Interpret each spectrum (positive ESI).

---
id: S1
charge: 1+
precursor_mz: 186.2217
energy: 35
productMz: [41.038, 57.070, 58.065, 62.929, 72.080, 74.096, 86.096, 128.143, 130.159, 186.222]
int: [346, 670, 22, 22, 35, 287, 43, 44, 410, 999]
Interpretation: [M+H]+ of Tributylamine (C12H27N); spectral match. CCCCN(CCCC)CCCC. tR 884 s.
Annotated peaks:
  186.222: precursor
  130.159: C8H20N+ (loss of C4H8)
  128.143: C8H18N+ (loss of C4H10)
  86.096: C5H12N+ (loss of C7H16)
  74.096: C4H12N+ (loss of C8H16)
  72.080: C4H10N+ (loss of C8H18)
  57.070: C4H9+ (loss of C8H19N)

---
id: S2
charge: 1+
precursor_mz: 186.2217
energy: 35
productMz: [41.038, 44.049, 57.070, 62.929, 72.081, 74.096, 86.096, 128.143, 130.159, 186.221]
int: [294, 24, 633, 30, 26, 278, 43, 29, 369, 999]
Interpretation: Ion formula C12H28N+; adduct and structure open. Likely class: Organonitrogen compounds. Estimated probability 1.00. tR 898 s.
Annotated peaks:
  186.221: precursor
  130.159: C8H20N+ (loss of C4H8)
  128.143: C8H18N+ (loss of C4H10)
  86.096: C5H12N+ (loss of C7H16)
  74.096: C4H12N+ (loss of C8H16)
  72.081: C4H10N+ (loss of C8H18)
  57.070: C4H9+ (loss of C8H19N)
  41.038: C3H5+ (loss of C9H23N)

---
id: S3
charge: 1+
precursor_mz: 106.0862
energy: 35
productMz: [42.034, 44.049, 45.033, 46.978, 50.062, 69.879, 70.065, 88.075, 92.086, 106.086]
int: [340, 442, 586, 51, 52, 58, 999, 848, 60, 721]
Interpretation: [M+H]+ of Diethanolamine (C4H11NO2); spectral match. OCCNCCO. tR 892 s.
Annotated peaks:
  106.086: precursor
  88.075: C4H10NO+ (loss of H2O)
  70.065: C4H8N+ (loss of 2 H2O)
  45.033: C2H5O+ (loss of C2H7NO)
  44.049: C2H6N+ (loss of C2H6O2)
  42.034: C2H4N+ (loss of C2H8O2)

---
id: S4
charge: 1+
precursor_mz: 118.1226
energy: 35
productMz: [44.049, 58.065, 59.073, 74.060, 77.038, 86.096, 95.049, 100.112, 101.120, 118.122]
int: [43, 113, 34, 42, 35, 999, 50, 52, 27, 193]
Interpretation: Ion formula C6H16NO+; adduct and structure open. Estimated probability 1.00. tR 880 s.
Annotated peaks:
  118.122: precursor
  100.112: C6H14N+ (loss of H2O)
  86.096: C5H12N+ (loss of CH4O)
  74.060: C3H8NO+ (loss of C3H8)
  58.065: C3H8N+ (loss of C3H8O)
  44.049: C2H6N+ (loss of C4H10O)

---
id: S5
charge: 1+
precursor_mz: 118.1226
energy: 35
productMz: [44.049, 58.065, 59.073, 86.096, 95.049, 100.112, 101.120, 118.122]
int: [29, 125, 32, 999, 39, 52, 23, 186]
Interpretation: Ion formula C6H16NO+; adduct and structure open. Estimated probability 1.00. tR 895 s.
Annotated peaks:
  118.122: precursor
  100.112: C6H14N+ (loss of H2O)
  86.096: C5H12N+ (loss of CH4O)
  58.065: C3H8N+ (loss of C3H8O)

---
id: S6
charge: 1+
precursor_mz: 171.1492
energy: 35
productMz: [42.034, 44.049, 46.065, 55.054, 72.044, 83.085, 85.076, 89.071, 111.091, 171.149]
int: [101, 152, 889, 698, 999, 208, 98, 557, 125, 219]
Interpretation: 3-Cyclohexyl-1,1-dimethylurea, CN(C)C(=O)NC1CCCCC1 or a close isomer (C9H18N2O, [M+H]+). Likely class: Organic carbonic acids and derivatives. Estimated probability 0.95. tR 901 s.
Annotated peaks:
  171.149: precursor
  111.091: C6H11N2+ (loss of C3H8O)
  89.071: C3H9N2O+ (loss of C6H10)
  85.076: C4H9N2+ (loss of C5H10O)
  83.085: C6H11+ (loss of C3H8N2O)
  72.044: C3H6NO+ (loss of C6H13N)
  55.054: C4H7+ (loss of C5H12N2O)
  46.065: C2H8N+ (loss of C7H11NO)
  44.049: C2H6N+ (loss of C7H13NO)
  42.034: C2H4N+ (loss of C7H15NO)
Structure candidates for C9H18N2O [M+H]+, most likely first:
  0.46 3-Cyclohexyl-1,1-dimethylurea, CN(C)C(=O)NC1CCCCC1
  0.54 something else

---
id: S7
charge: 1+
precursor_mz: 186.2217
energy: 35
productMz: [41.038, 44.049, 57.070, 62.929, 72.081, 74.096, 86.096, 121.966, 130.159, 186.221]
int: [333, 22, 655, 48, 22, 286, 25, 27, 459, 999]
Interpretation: Level 3: C12H27N | [M+H]+ | Tributylamine or isomer | C(C)CCN(CCCC)CCCC. tR 893 s.
Annotated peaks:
  186.221: precursor
  130.159: C8H20N+ (loss of C4H8)
  86.096: C5H12N+ (loss of C7H16)
  74.096: C4H12N+ (loss of C8H16)
  72.081: C4H10N+ (loss of C8H18)
  57.070: C4H9+ (loss of C8H19N)

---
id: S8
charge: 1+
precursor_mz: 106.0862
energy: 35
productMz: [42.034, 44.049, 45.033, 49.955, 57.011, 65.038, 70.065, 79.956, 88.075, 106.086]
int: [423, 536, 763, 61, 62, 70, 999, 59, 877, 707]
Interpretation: Neutral formula C4H11NO2 ([M+H]+); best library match Diethanolamine, SMILES OCCNCCO. (Organic nitrogen compounds / Organonitrogen compounds). tR 888 s.
Annotated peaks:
  106.086: precursor
  88.075: C4H10NO+ (loss of H2O)
  70.065: C4H8N+ (loss of 2 H2O)
  45.033: C2H5O+ (loss of C2H7NO)
  44.049: C2H6N+ (loss of C2H6O2)
  42.034: C2H4N+ (loss of C2H8O2)

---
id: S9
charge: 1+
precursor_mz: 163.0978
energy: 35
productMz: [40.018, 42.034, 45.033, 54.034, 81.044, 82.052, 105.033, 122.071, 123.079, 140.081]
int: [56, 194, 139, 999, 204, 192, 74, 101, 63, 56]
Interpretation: Ion formula C8H11N4+; adduct and structure open. Estimated probability 1.00. tR 903 s.
Annotated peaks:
  122.071: C6H8N3+ (loss of C2H3N)
  81.044: C4H5N2+ (loss of C4H6N2)
  54.034: C3H4N+ (loss of C5H7N3)
  42.034: C2H4N+ (loss of C6H7N3)
  40.018: C2H2N+ (loss of C6H9N3)

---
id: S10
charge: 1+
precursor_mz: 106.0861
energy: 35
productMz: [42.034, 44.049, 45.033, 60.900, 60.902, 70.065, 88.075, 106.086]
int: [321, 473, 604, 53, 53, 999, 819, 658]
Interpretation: Level 2: Diethanolamine | C4H11NO2 | [M+H]+ | OCCNCCO. tR 882 s.
Annotated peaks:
  106.086: precursor
  88.075: C4H10NO+ (loss of H2O)
  70.065: C4H8N+ (loss of 2 H2O)
  45.033: C2H5O+ (loss of C2H7NO)
  44.049: C2H6N+ (loss of C2H6O2)
  42.034: C2H4N+ (loss of C2H8O2)

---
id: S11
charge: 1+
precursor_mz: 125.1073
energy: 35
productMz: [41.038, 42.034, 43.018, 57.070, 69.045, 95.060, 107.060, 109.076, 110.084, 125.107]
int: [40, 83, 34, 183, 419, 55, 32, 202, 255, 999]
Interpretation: Ion formula C7H13N2+; adduct and structure open. Estimated probability 1.00. tR 889 s.
Annotated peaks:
  125.107: precursor
  109.076: C6H9N2+ (loss of CH4)
  95.060: C5H7N2+ (loss of C2H6)
  69.045: C3H5N2+ (loss of C4H8)
  57.070: C4H9+ (loss of C3H4N2)
  42.034: C2H4N+ (loss of C5H9N)
  41.038: C3H5+ (loss of C4H8N2)

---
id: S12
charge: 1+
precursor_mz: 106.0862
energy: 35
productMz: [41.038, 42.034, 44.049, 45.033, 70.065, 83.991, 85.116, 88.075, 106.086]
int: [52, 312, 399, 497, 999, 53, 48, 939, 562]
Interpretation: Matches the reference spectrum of Diethanolamine. Formula C4H11NO2, ion [M+H]+, structure OCCNCCO. tR 897 s.
Annotated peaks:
  106.086: precursor
  88.075: C4H10NO+ (loss of H2O)
  70.065: C4H8N+ (loss of 2 H2O)
  45.033: C2H5O+ (loss of C2H7NO)
  44.049: C2H6N+ (loss of C2H6O2)
  42.034: C2H4N+ (loss of C2H8O2)
  41.038: C3H5+ (loss of CH7NO2)

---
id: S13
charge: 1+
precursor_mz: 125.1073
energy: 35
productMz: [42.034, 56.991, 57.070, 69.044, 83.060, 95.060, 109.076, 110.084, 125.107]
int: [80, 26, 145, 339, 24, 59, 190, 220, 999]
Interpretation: Ion formula C7H13N2+; adduct and structure open. Likely class: Azoles. Estimated probability 1.00. tR 879 s.
Annotated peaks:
  125.107: precursor
  109.076: C6H9N2+ (loss of CH4)
  95.060: C5H7N2+ (loss of C2H6)
  83.060: C4H7N2+ (loss of C3H6)
  69.044: C3H5N2+ (loss of C4H8)
  57.070: C4H9+ (loss of C3H4N2)
  42.034: C2H4N+ (loss of C5H9N)

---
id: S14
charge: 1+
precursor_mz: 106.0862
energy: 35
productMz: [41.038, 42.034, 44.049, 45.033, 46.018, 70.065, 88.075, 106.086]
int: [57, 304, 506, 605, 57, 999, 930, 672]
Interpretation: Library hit: Diethanolamine; C4H11NO2; [M+H]+; OCCNCCO. Belongs to Organonitrogen compounds. tR 878 s.
Annotated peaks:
  106.086: precursor
  88.075: C4H10NO+ (loss of H2O)
  70.065: C4H8N+ (loss of 2 H2O)
  45.033: C2H5O+ (loss of C2H7NO)
  44.049: C2H6N+ (loss of C2H6O2)
  42.034: C2H4N+ (loss of C2H8O2)
  41.038: C3H5+ (loss of CH7NO2)

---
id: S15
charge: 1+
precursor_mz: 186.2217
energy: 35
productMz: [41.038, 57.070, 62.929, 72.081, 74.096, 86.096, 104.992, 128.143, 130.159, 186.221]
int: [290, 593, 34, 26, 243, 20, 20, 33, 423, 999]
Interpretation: Ion formula C12H28N+; adduct and structure open. Likely class: Organonitrogen compounds. Estimated probability 1.00. tR 889 s.
Annotated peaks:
  186.221: precursor
  130.159: C8H20N+ (loss of C4H8)
  128.143: C8H18N+ (loss of C4H10)
  74.096: C4H12N+ (loss of C8H16)
  72.081: C4H10N+ (loss of C8H18)
  57.070: C4H9+ (loss of C8H19N)
  41.038: C3H5+ (loss of C9H23N)

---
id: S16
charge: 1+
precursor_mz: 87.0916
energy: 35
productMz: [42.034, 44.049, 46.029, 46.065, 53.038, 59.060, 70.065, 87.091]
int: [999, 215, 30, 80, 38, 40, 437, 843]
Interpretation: Likely formula C4H10N2 ([M+H]+, ion C4H11N2+). Estimated probability 0.99. tR 901 s.
Annotated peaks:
  87.091: precursor
  70.065: C4H8N+ (loss of NH3)
  59.060: C2H7N2+ (loss of C2H4)
  46.065: C2H8N+ (loss of C2H3N)
  44.049: C2H6N+ (loss of C2H5N)
  42.034: C2H4N+ (loss of C2H7N)
Structure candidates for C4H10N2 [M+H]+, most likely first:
  0.08 N'-ethylethene-1,2-diamine, CCNC=CN
  0.08 Piperazine, C1CNCCN1
  0.04 N'-ethylethanimidamide, CCN=C(C)N
  0.80 something else

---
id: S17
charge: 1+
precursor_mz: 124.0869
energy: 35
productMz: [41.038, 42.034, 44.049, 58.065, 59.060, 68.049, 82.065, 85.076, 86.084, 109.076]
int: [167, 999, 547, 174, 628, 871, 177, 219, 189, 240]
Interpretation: Ion formula C6H10N3+; adduct and structure open. Estimated probability 0.98. tR 902 s.
Annotated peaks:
  85.076: C4H9N2+ (loss of C2HN)
  82.065: C5H8N+ (loss of CH2N2)
  68.049: C4H6N+ (loss of C2H4N2)
  59.060: C2H7N2+ (loss of C4H3N)
  58.065: C3H8N+ (loss of C3H2N2)
  44.049: C2H6N+ (loss of C4H4N2)
  42.034: C2H4N+ (loss of C4H6N2)
  41.038: C3H5+ (loss of C3H5N3)

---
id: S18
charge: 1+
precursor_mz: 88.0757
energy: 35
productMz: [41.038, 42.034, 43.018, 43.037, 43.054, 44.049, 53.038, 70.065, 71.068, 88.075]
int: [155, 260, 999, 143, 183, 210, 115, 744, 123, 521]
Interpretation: Ion formula C4H10NO+; adduct and structure open. Estimated probability 1.00. tR 902 s.
Annotated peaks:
  88.075: precursor
  70.065: C4H8N+ (loss of H2O)
  53.038: C4H5+ (loss of H2O + NH3)
  44.049: C2H6N+ (loss of C2H4O)
  43.054: C3H7+ (loss of CH3NO)
  43.018: C2H3O+ (loss of C2H7N)
  42.034: C2H4N+ (loss of C2H6O)
  41.038: C3H5+ (loss of CH5NO)

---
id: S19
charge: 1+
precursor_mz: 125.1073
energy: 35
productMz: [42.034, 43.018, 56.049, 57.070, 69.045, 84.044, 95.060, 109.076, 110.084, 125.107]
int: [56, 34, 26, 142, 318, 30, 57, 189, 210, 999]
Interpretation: Ion formula C7H13N2+; adduct and structure open. Likely class: Azoles. Estimated probability 1.00. tR 898 s.
Annotated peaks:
  125.107: precursor
  109.076: C6H9N2+ (loss of CH4)
  95.060: C5H7N2+ (loss of C2H6)
  69.045: C3H5N2+ (loss of C4H8)
  57.070: C4H9+ (loss of C3H4N2)
  56.049: C3H6N+ (loss of C4H7N)
  42.034: C2H4N+ (loss of C5H9N)

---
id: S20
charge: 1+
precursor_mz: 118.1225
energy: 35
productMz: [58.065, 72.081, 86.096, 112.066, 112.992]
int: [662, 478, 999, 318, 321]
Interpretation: Likely formula C6H15NO ([M+H]+, ion C6H16NO+). Likely class: Organonitrogen compounds. Estimated probability 0.92. tR 900 s.
Annotated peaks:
  86.096: C5H12N+ (loss of CH4O)
  72.081: C4H10N+ (loss of C2H6O)
  58.065: C3H8N+ (loss of C3H8O)
Structure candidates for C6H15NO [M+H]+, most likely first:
  0.36 N,N-Diethylethanolamine, CCN(CC)CCO
  0.10 N-(methoxymethyl)-N-methylpropan-1-amine, CCCN(C)COC
  0.05 1-methoxy-2-methylbutan-1-amine, CCC(C)C(N)OC
  0.49 something else

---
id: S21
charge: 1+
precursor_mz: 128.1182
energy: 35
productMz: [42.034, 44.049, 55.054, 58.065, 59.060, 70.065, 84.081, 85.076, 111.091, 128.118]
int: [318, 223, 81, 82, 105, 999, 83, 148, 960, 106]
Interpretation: Likely formula C6H13N3 ([M+H]+, ion C6H14N3+). Estimated probability 0.98. tR 902 s.
Annotated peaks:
  128.118: precursor
  111.091: C6H11N2+ (loss of NH3)
  85.076: C4H9N2+ (loss of C2H5N)
  84.081: C5H10N+ (loss of CH4N2)
  70.065: C4H8N+ (loss of C2H6N2)
  59.060: C2H7N2+ (loss of C4H7N)
  58.065: C3H8N+ (loss of C3H6N2)
  55.054: C4H7+ (loss of C2H7N3)
  44.049: C2H6N+ (loss of C4H8N2)
  42.034: C2H4N+ (loss of C4H10N2)

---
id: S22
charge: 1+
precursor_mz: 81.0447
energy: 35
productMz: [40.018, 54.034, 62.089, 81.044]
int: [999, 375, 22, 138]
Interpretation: Ion formula C4H5N2+; adduct and structure open. Estimated probability 1.00. tR 902 s.
Annotated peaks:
  81.044: precursor
  54.034: C3H4N+ (loss of HCN)
  40.018: C2H2N+ (loss of C2H3N)

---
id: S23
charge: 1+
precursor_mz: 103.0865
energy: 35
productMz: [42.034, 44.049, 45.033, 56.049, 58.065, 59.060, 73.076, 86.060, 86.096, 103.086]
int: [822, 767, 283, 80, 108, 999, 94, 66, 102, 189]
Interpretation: Likely formula C4H10N2O ([M+H]+, ion C4H11N2O+). Likely class: Organonitrogen compounds. Estimated probability 0.99. tR 902 s.
Annotated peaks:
  103.086: precursor
  86.060: C4H8NO+ (loss of NH3)
  73.076: C3H9N2+ (loss of CH2O)
  59.060: C2H7N2+ (loss of C2H4O)
  58.065: C3H8N+ (loss of CH3NO)
  56.049: C3H6N+ (loss of CH5NO)
  45.033: C2H5O+ (loss of C2H6N2)
  44.049: C2H6N+ (loss of C2H5NO)
  42.034: C2H4N+ (loss of C2H7NO)
Structure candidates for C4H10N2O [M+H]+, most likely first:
  0.21 N'-(2-hydroxyethyl)ethanimidamide, CC(N)=NCCO
  0.04 2-(2-aminoethylideneamino)ethanol, NCC=NCCO
  0.75 something else

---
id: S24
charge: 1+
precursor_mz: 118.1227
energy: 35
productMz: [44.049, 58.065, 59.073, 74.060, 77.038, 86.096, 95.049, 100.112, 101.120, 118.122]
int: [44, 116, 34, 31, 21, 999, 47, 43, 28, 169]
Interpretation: Ion formula C6H16NO+; adduct and structure open. Estimated probability 1.00. tR 890 s.
Annotated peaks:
  118.122: precursor
  100.112: C6H14N+ (loss of H2O)
  86.096: C5H12N+ (loss of CH4O)
  58.065: C3H8N+ (loss of C3H8O)
  44.049: C2H6N+ (loss of C4H10O)

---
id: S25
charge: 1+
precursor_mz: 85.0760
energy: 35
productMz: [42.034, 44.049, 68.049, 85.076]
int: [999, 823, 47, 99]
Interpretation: Ion formula C4H9N2+; adduct and structure open. Estimated probability 0.99. tR 901 s.
Annotated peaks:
  85.076: precursor
  68.049: C4H6N+ (loss of NH3)
  44.049: C2H6N+ (loss of C2H3N)
  42.034: C2H4N+ (loss of C2H5N)

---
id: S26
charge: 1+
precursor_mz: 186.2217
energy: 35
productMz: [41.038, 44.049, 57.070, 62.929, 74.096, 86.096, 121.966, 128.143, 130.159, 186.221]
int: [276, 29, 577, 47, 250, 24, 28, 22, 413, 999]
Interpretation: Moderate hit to Tributylamine, CCCCN(CCCC)CCCC; C12H27N as [M+H]+. The formula is firmer than the structure. tR 874 s.
Annotated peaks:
  186.221: precursor
  130.159: C8H20N+ (loss of C4H8)
  128.143: C8H18N+ (loss of C4H10)
  86.096: C5H12N+ (loss of C7H16)
  74.096: C4H12N+ (loss of C8H16)
  57.070: C4H9+ (loss of C8H19N)

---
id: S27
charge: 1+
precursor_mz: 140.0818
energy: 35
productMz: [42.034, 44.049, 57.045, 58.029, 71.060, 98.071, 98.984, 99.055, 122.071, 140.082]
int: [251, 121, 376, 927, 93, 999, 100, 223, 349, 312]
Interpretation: Likely formula C6H9N3O ([M+H]+, ion C6H10N3O+). Estimated probability 0.94. tR 902 s.
Annotated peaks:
  140.082: precursor
  122.071: C6H8N3+ (loss of H2O)
  99.055: C4H7N2O+ (loss of C2H3N)
  98.071: C4H8N3+ (loss of C2H2O)
  71.060: C3H7N2+ (loss of C3H3NO)
  58.029: C2H4NO+ (loss of C4H6N2)
  57.045: C2H5N2+ (loss of C4H5NO)
  44.049: C2H6N+ (loss of C4H4N2O)
  42.034: C2H4N+ (loss of C4H6N2O)
Structure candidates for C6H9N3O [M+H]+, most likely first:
  0.06 N-(1-methylpyrazol-4-yl)acetamide, CC(=O)Nc1cnn(C)c1
  0.06 N-(2-methyl-1H-imidazol-5-yl)acetamide, CC(=O)Nc1cnc(C)[nH]1
  0.88 something else

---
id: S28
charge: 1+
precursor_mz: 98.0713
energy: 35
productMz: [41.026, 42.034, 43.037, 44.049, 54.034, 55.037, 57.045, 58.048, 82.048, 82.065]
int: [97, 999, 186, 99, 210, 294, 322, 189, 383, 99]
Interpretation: Ion formula C4H8N3+; adduct and structure open. Estimated probability 0.98. tR 901 s.
Annotated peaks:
  57.045: C2H5N2+ (loss of C2H3N)
  54.034: C3H4N+ (loss of CH4N2)
  44.049: C2H6N+ (loss of C2H2N2)
  42.034: C2H4N+ (loss of C2H4N2)

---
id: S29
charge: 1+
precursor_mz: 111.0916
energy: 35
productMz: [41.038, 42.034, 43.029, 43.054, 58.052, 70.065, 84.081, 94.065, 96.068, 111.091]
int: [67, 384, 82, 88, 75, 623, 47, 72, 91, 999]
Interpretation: Ion formula C6H11N2+; adduct and structure open. Estimated probability 1.00. tR 901 s.
Annotated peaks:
  111.091: precursor
  94.065: C6H8N+ (loss of NH3)
  84.081: C5H10N+ (loss of HCN)
  70.065: C4H8N+ (loss of C2H3N)
  43.054: C3H7+ (loss of C3H4N2)
  42.034: C2H4N+ (loss of C4H7N)
  41.038: C3H5+ (loss of C3H6N2)

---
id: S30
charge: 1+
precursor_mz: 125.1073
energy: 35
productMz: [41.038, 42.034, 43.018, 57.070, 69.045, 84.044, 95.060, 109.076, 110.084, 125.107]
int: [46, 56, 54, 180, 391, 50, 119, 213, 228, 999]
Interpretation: Ion formula C7H13N2+; adduct and structure open. Likely class: Azoles. Estimated probability 1.00. tR 893 s.
Annotated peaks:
  125.107: precursor
  109.076: C6H9N2+ (loss of CH4)
  95.060: C5H7N2+ (loss of C2H6)
  69.045: C3H5N2+ (loss of C4H8)
  57.070: C4H9+ (loss of C3H4N2)
  42.034: C2H4N+ (loss of C5H9N)
  41.038: C3H5+ (loss of C4H8N2)

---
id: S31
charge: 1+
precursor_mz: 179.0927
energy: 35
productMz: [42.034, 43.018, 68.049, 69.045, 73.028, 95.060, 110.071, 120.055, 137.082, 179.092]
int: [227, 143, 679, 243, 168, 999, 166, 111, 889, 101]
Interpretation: Ion formula C8H11N4O+; adduct and structure open. Estimated probability 0.99. tR 902 s.
Annotated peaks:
  179.092: precursor
  137.082: C6H9N4+ (loss of C2H2O)
  120.055: C6H6N3+ (loss of C2H5NO)
  110.071: C5H8N3+ (loss of C3H3NO)
  95.060: C5H7N2+ (loss of C3H4N2O)
  69.045: C3H5N2+ (loss of C5H6N2O)
  68.049: C4H6N+ (loss of C4H5N3O)
  43.018: C2H3O+ (loss of C6H8N4)
  42.034: C2H4N+ (loss of C6H7N3O)

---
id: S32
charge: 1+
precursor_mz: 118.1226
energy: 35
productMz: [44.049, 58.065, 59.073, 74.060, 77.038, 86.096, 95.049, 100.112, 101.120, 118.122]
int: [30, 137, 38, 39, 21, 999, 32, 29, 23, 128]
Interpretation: Ion formula C6H16NO+; adduct and structure open. Estimated probability 1.00. tR 875 s.
Annotated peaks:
  118.122: precursor
  86.096: C5H12N+ (loss of CH4O)
  58.065: C3H8N+ (loss of C3H8O)

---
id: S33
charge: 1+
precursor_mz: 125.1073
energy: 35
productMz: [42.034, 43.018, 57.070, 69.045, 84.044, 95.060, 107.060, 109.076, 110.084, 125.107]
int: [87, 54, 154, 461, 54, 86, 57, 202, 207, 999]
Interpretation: Ion formula C7H13N2+; adduct and structure open. Likely class: Azoles. Estimated probability 1.00. tR 874 s.
Annotated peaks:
  125.107: precursor
  109.076: C6H9N2+ (loss of CH4)
  95.060: C5H7N2+ (loss of C2H6)
  69.045: C3H5N2+ (loss of C4H8)
  57.070: C4H9+ (loss of C3H4N2)
  42.034: C2H4N+ (loss of C5H9N)

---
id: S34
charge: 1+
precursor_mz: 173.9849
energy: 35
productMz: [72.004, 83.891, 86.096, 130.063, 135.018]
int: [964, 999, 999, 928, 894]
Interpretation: Unassigned. tR 886 s.

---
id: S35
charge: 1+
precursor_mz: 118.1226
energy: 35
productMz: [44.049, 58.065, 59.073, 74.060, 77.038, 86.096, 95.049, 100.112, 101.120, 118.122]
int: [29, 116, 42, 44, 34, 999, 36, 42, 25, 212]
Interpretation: Ion formula C6H16NO+; adduct and structure open. Estimated probability 1.00. tR 885 s.
Annotated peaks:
  118.122: precursor
  100.112: C6H14N+ (loss of H2O)
  86.096: C5H12N+ (loss of CH4O)
  74.060: C3H8NO+ (loss of C3H8)
  58.065: C3H8N+ (loss of C3H8O)

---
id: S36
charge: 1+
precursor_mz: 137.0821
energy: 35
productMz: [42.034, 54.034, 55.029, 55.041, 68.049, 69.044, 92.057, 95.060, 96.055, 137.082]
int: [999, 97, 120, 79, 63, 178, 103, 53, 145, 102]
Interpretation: Likely formula C6H8N4 ([M+H]+, ion C6H9N4+). Estimated probability 0.91. tR 903 s.
Annotated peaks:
  137.082: precursor
  96.055: C4H6N3+ (loss of C2H3N)
  95.060: C5H7N2+ (loss of CH2N2)
  69.044: C3H5N2+ (loss of C3H4N2)
  68.049: C4H6N+ (loss of C2H3N3)
  55.029: C2H3N2+ (loss of C4H6N2)
  54.034: C3H4N+ (loss of C3H5N3)
  42.034: C2H4N+ (loss of C4H5N3)

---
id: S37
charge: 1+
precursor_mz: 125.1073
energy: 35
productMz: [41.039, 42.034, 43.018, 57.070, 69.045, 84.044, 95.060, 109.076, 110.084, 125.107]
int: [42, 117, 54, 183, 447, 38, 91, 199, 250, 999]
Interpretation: Ion formula C7H13N2+; adduct and structure open. Likely class: Azoles. Estimated probability 1.00. tR 884 s.
Annotated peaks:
  125.107: precursor
  109.076: C6H9N2+ (loss of CH4)
  95.060: C5H7N2+ (loss of C2H6)
  69.045: C3H5N2+ (loss of C4H8)
  57.070: C4H9+ (loss of C3H4N2)
  42.034: C2H4N+ (loss of C5H9N)
  41.039: C3H5+ (loss of C4H8N2)

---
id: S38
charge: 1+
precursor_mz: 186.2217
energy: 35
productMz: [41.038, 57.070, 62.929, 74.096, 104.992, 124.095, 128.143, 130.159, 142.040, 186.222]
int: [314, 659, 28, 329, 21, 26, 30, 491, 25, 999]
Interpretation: Ion formula C12H28N+; adduct and structure open. Likely class: Organonitrogen compounds. Estimated probability 1.00. tR 879 s.
Annotated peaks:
  186.222: precursor
  130.159: C8H20N+ (loss of C4H8)
  128.143: C8H18N+ (loss of C4H10)
  74.096: C4H12N+ (loss of C8H16)
  57.070: C4H9+ (loss of C8H19N)
  41.038: C3H5+ (loss of C9H23N)

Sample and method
Organism or sample type: Homo sapiens
Acquired on: Thermo Orbitrap Fusion Lumos Tribrid
This injection: material: CAR-T cells; treatment: rapamycin (mTOR inhibitor); health: leukemia, short-term responder to CD19 CAR T therapy; method: HILIC positive mode; outcome: Short term responders
Study: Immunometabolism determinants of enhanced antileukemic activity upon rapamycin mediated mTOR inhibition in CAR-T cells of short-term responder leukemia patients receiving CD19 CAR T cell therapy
